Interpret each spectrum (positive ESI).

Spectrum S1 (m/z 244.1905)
67.054/7% = C5H7+;69.070/7% = C5H9+;81.070/19% = C6H9+;83.086/14% = C6H11+;90.977/12%;91.889/7%;93.070/9% = C7H9+;95.086/17% = C7H11+;97.101/9% = C7H13+;107.086/13% = C8H11+;107.967/20%;109.065/8% = C7H9O+;109.101/6% = C8H13+;111.081/6% = C7H11O+;121.101/10% = C9H13+;123.081/6% = C8H11O+;123.117/6% = C9H15+;125.096/6% = C8H13O+;133.101/8% = C10H13+;163.148/16% = C12H19+ (CH7NO3 lost);169.086/15%;180.175/34% = C12H22N+ (CH2O2 + H2O lost);181.159/6% = C12H21O+ (CH5NO2 lost);181.178/8%;208.170/15% = C13H22NO+ (2 H2O lost);226.180/100% = C13H24NO2+ (H2O lost);227.184/15%;227.200/9%
Best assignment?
Likely formula C13H25NO3 ([M+H]+, ion C13H26NO3+). Observed at 307 s.
Possible structures for C13H25NO3 [M+H]+ (probability): 13-amino-13-oxotridecanoic acid, NC(=O)CCCCCCCCCCCC(=O)O (in silico), p=21%; none of these, p=79%

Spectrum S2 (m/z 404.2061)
67.055/10% = C5H7+;69.034/11% = C4H5O+;69.070/5% = C5H9+;81.034/4% = C5H5O+;81.070/8% = C6H9+;83.049/4% = C5H7O+;83.086/5% = C6H11+;91.889/6%;93.070/8% = C7H9+;95.049/6% = C6H7O+;95.086/8% = C7H11+;99.044/4% = C5H7O2+;105.070/100% = C8H9+;106.073/11%;109.101/10% = C8H13+;113.060/5% = C6H9O2+;119.049/23% = C8H7O+;119.086/4% = C9H11+;121.065/48% = C8H9O+;121.101/5% = C9H13+;129.055/7% = C6H9O3+;147.065/9% = C6H11O4+;229.143/10% = C12H21O4+
Best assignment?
Likely formula C22H26O6 ([M+NH4]+, ion C22H30NO6+). Observed at 278 s.
Possible structures for C22H26O6 [M+NH4]+ (probability): Cc1ccc(C2OC3COC(c4ccc(C)cc4)OC3C(C(O)CO)O2)cc1, p=47%; Cc1ccc(C2OCC(C(O)C(O)C3COC(c4ccc(C)cc4)O3)O2)cc1, p=9%; Cc1ccccc1C1OC2COC(c3ccccc3C)OC2C(C(O)CO)O1, p=4%; Cc1ccc(C2OCC(C3OC(c4ccc(C)cc4)OC3C(O)CO)O2)cc1, p=3%; none of these, p=37%

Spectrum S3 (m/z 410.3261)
58.066/6% = C3H8N+;84.081/16% = C5H10N+;86.060/33% = C4H8NO+;132.066/100% = C5H10NO3+;133.069/5%
Annotation?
Composition C24H44NO4+; not identified further. Class: Carboxylic acids and derivatives. Observed at 311 s.

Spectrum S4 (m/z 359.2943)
67.055/15% = C5H7+;69.070/20% = C5H9+;81.070/90% = C6H9+;83.086/28% = C6H11+;91.054/40% = C7H7+;93.070/17% = C7H9+;95.085/90% = C7H11+;107.086/28% = C8H11+;109.101/58% = C8H13+;119.086/29% = C9H11+;121.101/54% = C9H13+;123.117/33% = C9H15+;133.102/16% = C10H13+;135.117/100% = C10H15+;147.117/15% = C11H15+;149.133/80% = C11H17+;151.112/17% = C10H15O+;153.091/13% = C9H13O2+;163.148/48% = C12H19+;177.164/19% = C13H21+;189.164/19% = C14H21+;195.138/20% = C12H19O2+;209.154/13% = C13H21O2+;235.169/14% = C15H23O2+;245.226/15% = C18H29+;249.185/17% = C16H25O2+;268.300/17%;359.294/82% = precursor
Annotation?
Composition C24H39O2+; not identified further. Class: Steroids and steroid derivatives. Observed at 349 s.

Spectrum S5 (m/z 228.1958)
55.055/20% = C4H7+;57.070/11% = C4H9+;67.055/28% = C5H7+;69.070/21% = C5H9+;81.070/45% = C6H9+;83.086/55% = C6H11+;90.977/12%;93.070/16% = C7H9+;95.086/100% = C7H11+;97.065/12% = C6H9O+;97.101/35% = C7H13+;105.070/10% = C8H9+;107.086/9% = C8H11+;109.101/67% = C8H13+;111.081/11% = C7H11O+;119.086/27% = C9H11+;123.117/11% = C9H15+;133.101/30% = C10H13+ (C3H13NO2 lost);135.117/11% = C10H15+ (C3H11NO2 lost);137.097/12%;147.117/19% = C11H15+ (C2H11NO2 lost);149.133/14% = C11H17+ (C2H9NO2 lost);151.148/15% = C11H19+ (C2H7NO2 lost);175.148/77% = C13H19+ (2 H2O + NH3 lost);176.152/11%;193.159/32% = C13H21O+ (H2O + NH3 lost);211.170/11% = C13H23O2+ (NH3 lost);228.196/21% = precursor
What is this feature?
Composition C13H26NO2+; not identified further. Observed at 261 s.

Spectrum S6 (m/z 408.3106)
81.070/9% = C6H9+;84.081/6%;107.086/8% = C8H11+;109.101/8% = C8H13+;113.071/9%;119.086/6% = C9H11+;121.101/8% = C9H13+;145.101/41% = C11H13+;147.117/10% = C11H15+;149.133/15% = C11H17+;159.117/9% = C12H15+;161.133/10% = C12H17+;195.123/8%;199.149/8% = C15H19+;201.164/9% = C15H21+;213.163/9% = C16H21+;215.180/15% = C16H23+;245.154/7%;309.258/100% = C23H33+ (CH9NO4 lost);310.261/29%;337.253/24% = C24H33O+ (H9NO3 lost);338.256/8%;355.263/71% = C24H35O2+ (2 H2O + NH3 lost);356.267/21%;373.273/56% = C24H37O3+ (H2O + NH3 lost);374.277/16%;391.284/16% = C24H39O4+ (NH3 lost);392.288/7%
What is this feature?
Composition C24H42NO4+; not identified further. Observed at 281 s.

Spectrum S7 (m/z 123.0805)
56.965/25%;70.013/29%;79.018/100% = C5H3O+ (C3H8 lost);84.044/5%;88.023/40%;100.024/5%;123.081/62% = precursor
What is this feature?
Likely formula C8H10O ([M+H]+, ion C8H11O+). Observed at 248 s.

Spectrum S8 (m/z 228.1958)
55.055/19% = C4H7+;67.054/35% = C5H7+;69.070/18% = C5H9+;71.049/8% = C4H7O+;81.070/44% = C6H9+;83.086/48% = C6H11+;90.977/13%;93.070/18% = C7H9+;95.086/100% = C7H11+;97.065/15% = C6H9O+;97.101/30% = C7H13+;105.070/6% = C8H9+;107.086/12% = C8H11+;109.101/73% = C8H13+;111.081/10% = C7H11O+;111.117/8% = C8H15+;119.086/22% = C9H11+;123.080/11% = C8H11O+;123.117/10% = C9H15+;133.101/22% = C10H13+ (C3H13NO2 lost);137.096/16%;147.117/14% = C11H15+ (C2H11NO2 lost);149.132/10% = C11H17+ (C2H9NO2 lost);151.148/16% = C11H19+ (C2H7NO2 lost);175.148/66% = C13H19+ (2 H2O + NH3 lost);176.152/11%;193.159/34% = C13H21O+ (H2O + NH3 lost);211.169/14% = C13H23O2+ (NH3 lost)
What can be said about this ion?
Composition C13H26NO2+; not identified further. Class: Fatty Acyls. Observed at 239 s.

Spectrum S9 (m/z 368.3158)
55.055/10% = C4H7+;60.045/11% = C2H6NO+;67.055/14% = C5H7+;74.060/20% = C3H8NO+;79.054/8% = C6H7+;81.070/20% = C6H9+;83.049/78% = C5H7O+;85.065/12% = C5H9O+;90.977/14%;93.070/14% = C7H9+;95.086/21% = C7H11+;97.101/10% = C7H13+;100.076/9% = C5H10NO+;105.070/9% = C8H9+;107.085/9% = C8H11+;118.050/15% = C4H8NO3+;119.049/21% = C8H7O+;121.101/17% = C9H13+;123.042/9%;135.117/11% = C10H15+;236.237/30% = C16H30N+;278.248/17% = C18H32NO+ (C4H10O2 lost);318.280/16% = C21H36NO+ (CH6O2 lost);336.289/100% = C21H38NO2+ (CH4O lost);337.293/16%;350.305/28% = C22H40NO2+ (H2O lost);351.308/10%;368.316/18% = precursor
Which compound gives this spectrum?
Likely formula C22H41NO3 ([M+H]+, ion C22H42NO3+). Observed at 273 s.

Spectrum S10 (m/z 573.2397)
56.974/5%;83.049/5% = C5H7O+;89.060/6%;91.890/10%;108.044/10% = C6H6NO+;250.103/100% = C17H13FN+;251.107/13%;271.926/6%;281.080/7%;290.134/59% = C20H17FN+;291.137/16%;292.149/78% = C20H19FN+;293.153/14%;304.112/10% = C23H14N+;316.113/15%;316.150/16% = C22H19FN+;351.048/7%;370.332/6%;402.186/9%;409.715/6%;420.197/10%;437.264/10% = C32H34F+;438.208/46%;439.211/16%;446.177/10%;464.186/23%;573.242/8% = precursor
Annotation?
Likely formula C33H33FN2O6 ([M+H]+, ion C33H34FN2O6+). Observed at 276 s.

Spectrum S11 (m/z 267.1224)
57.070/6% = C4H9+;60.045/6%;67.055/5% = C5H7+;69.070/8% = C5H9+;71.086/7% = C5H11+;81.070/6% = C6H9+;83.086/8% = C6H11+;90.977/5%;95.049/4% = C6H7O+;99.080/4% = C6H11O+;109.101/5% = C8H13+;119.049/100% = C8H7O+;120.053/7%;123.117/4% = C9H15+;129.070/9% = C10H9+;133.101/4% = C10H13+;135.117/4% = C10H15+;179.107/6% = C11H15O2+ (C3H4O3 lost);226.253/5%;251.201/6%
What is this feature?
Likely formula C14H18O5 ([M+H]+, ion C14H19O5+). Class: Benzene and substituted derivatives. Observed at 282 s.

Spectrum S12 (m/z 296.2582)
57.070/11% = C4H9+;67.055/34% = C5H7+;69.070/14% = C5H9+;71.086/11% = C5H11+;81.070/63% = C6H9+;83.086/15% = C6H11+;85.065/11% = C5H9O+;85.101/10% = C6H13+;93.070/11% = C7H9+;95.085/79% = C7H11+;97.101/10% = C7H13+;99.080/10% = C6H11O+;107.086/11% = C8H11+;109.101/43% = C8H13+;111.081/9% = C7H11O+;113.096/14% = C7H13O+;121.101/15% = C9H13+;123.117/23% = C9H15+;133.101/12% = C10H13+;135.117/12% = C10H15+;137.133/8% = C10H17+;147.117/11% = C11H15+;149.133/10% = C11H17+;243.211/9% = C18H27+ (2 H2O + NH3 lost);261.221/15% = C18H29O+ (H2O + NH3 lost);279.232/100% = C18H31O2+ (NH3 lost);280.235/19%;296.258/25% = precursor
Which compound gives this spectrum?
Composition C18H34NO2+; not identified further. Observed at 316 s.

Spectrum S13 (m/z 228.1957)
55.055/13% = C4H7+;57.070/8% = C4H9+;60.045/8% = C2H6NO+;67.055/25% = C5H7+;69.070/14% = C5H9+;81.070/36% = C6H9+;83.086/38% = C6H11+;90.977/14%;93.070/10% = C7H9+;95.086/100% = C7H11+;96.089/8%;97.065/9% = C6H9O+;97.101/24% = C7H13+;105.070/9% = C8H9+;109.101/42% = C8H13+;111.081/13% = C7H11O+;119.086/15% = C9H11+;119.975/10%;133.102/16% = C10H13+ (C3H13NO2 lost);147.117/17% = C11H15+ (C2H11NO2 lost);163.941/8%;163.965/11%;175.148/54% = C13H19+ (2 H2O + NH3 lost);176.152/9%;193.159/19% = C13H21O+ (H2O + NH3 lost);211.169/10% = C13H23O2+ (NH3 lost);212.165/9% = C12H22NO2+ (CH4 lost);228.196/13% = precursor
Identity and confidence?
Composition C13H26NO2+; not identified further. Observed at 346 s.

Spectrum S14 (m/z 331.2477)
67.055/20% = C5H7+;69.070/13% = C5H9+;71.086/24% = C5H11+;79.054/13% = C6H7+;81.070/36% = C6H9+;83.086/16% = C6H11+;93.070/19% = C7H9+;95.085/33% = C7H11+;99.080/16% = C6H11O+;107.086/27% = C8H11+;109.101/23% = C8H13+;121.101/56% = C9H13+;122.071/17%;123.117/12% = C9H15+;128.954/17%;131.086/12% = C10H11+;133.101/19% = C10H13+;135.117/32% = C10H15+;137.096/19% = C9H13O+;147.117/17% = C11H15+;151.112/16% = C10H15O+;153.091/13% = C9H13O2+;213.164/20% = C16H21+;231.174/17% = C16H23O+;249.185/100% = C16H25O2+ (C2H10O3 lost);250.188/17%;279.232/17%;295.227/29% = C18H31O3+ (2 H2O lost)
What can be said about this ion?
Likely formula C18H34O5 ([M+H]+, ion C18H35O5+). Observed at 286 s.

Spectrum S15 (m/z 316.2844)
55.055/8% = C4H7+;57.070/10% = C4H9+;60.045/100% = C2H6NO+;67.055/20% = C5H7+;69.070/10% = C5H9+;81.034/16% = C5H5O+;81.070/9% = C6H9+;83.086/9% = C6H11+;91.054/8% = C7H7+;93.070/8% = C7H9+;95.086/17% = C7H11+;97.065/12% = C6H9O+;99.080/10% = C6H11O+;107.086/12% = C8H11+;109.101/15% = C8H13+;113.060/8% = C6H9O2+;119.086/8% = C9H11+;121.101/12% = C9H13+;123.080/15% = C8H11O+;123.117/11% = C9H15+;130.050/7%;131.831/7%;143.086/7%;254.211/49% = C15H28NO2+ (C3H10O lost);255.214/7%;270.097/7%;280.264/26% = C18H34NO+ (2 H2O lost);281.268/9%
Annotation?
Likely formula C18H37NO3 ([M+H]+, ion C18H38NO3+). Observed at 261 s.

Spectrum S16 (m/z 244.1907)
55.055/5% = C4H7+;57.070/4% = C4H9+;81.070/11% = C6H9+;83.086/7% = C6H11+;93.070/5% = C7H9+;95.086/15% = C7H11+;97.101/7% = C7H13+;107.086/5% = C8H11+;107.967/9%;109.065/6% = C7H9O+;109.101/8% = C8H13+;121.101/7% = C9H13+;163.148/12% = C12H19+ (CH7NO3 lost);169.086/8%;173.132/5% = C13H17+ (H9NO3 lost);180.175/28% = C12H22N+ (CH2O2 + H2O lost);181.159/7% = C12H21O+ (CH5NO2 lost);198.185/5% = C12H24NO+ (CH2O2 lost);208.170/11% = C13H22NO+ (2 H2O lost);226.180/100% = C13H24NO2+ (H2O lost);227.183/18%
What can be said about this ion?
Likely formula C13H25NO3 ([M+H]+, ion C13H26NO3+). Observed at 238 s.

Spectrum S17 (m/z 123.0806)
56.965/25%;70.013/27%;79.018/100% = C5H3O+ (C3H8 lost);81.070/4% = C6H9+ (C2H2O lost);88.023/42%;100.024/7%;123.081/75% = precursor
Identity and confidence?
Likely formula C8H10O ([M+H]+, ion C8H11O+). Observed at 237 s.

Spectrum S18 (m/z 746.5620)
57.070/47% = C4H9+;69.070/6% = C5H9+;71.086/41% = C5H11+;73.065/8% = C4H9O+;85.101/26% = C6H13+;87.044/12% = C4H7O2+;89.060/100% = C4H9O2+;117.091/8% = C6H13O2+;133.086/52% = C6H13O3+;177.112/12% = C8H17O4+
Identity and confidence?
Likely formula C37H76O13 ([M+NH4]+, ion C37H80NO13+). Observed at 348 s.
Possible structures for C37H76O13 [M+NH4]+ (probability): CCCCCCCCCCCCCOCCOCCOCCOCCOCCOCCOCCOCCOCCOCCOCCOCCO, p=30%; CC(C)CCCCCCCCCCOCCOCCOCCOCCOCCOCCOCCOCCOCCOCCOCCOCCO, p=6%; none of these, p=64%

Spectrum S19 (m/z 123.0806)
56.965/26%;70.013/28%;79.018/100% = C5H3O+ (C3H8 lost);81.070/4% = C6H9+ (C2H2O lost);88.023/40%;100.024/7%;123.081/82% = precursor
What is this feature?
Likely formula C8H10O ([M+H]+, ion C8H11O+). Observed at 225 s.

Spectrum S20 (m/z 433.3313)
81.070/5% = C6H9+;85.065/9% = C5H9O+;95.086/6% = C7H11+;109.101/4% = C8H13+;113.060/7% = C6H9O2+;135.117/5% = C10H15+;147.117/7% = C11H15+;159.117/5% = C12H15+;161.133/38% = C12H17+;162.136/4%;255.211/33% = C19H27+;256.214/8%;273.221/100% = C19H29O+;274.224/23%;357.279/6% = C24H37O2+ (C3H8O2 lost);415.321/19% = C27H43O3+ (H2O lost);433.331/8% = precursor
Annotation?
Composition C27H45O4+; not identified further. Observed at 342 s.

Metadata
Source: Homo sapiens
Instrument: Q Exactive
This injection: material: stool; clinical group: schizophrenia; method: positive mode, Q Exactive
Title: Schizophrenia and aging study
Accession: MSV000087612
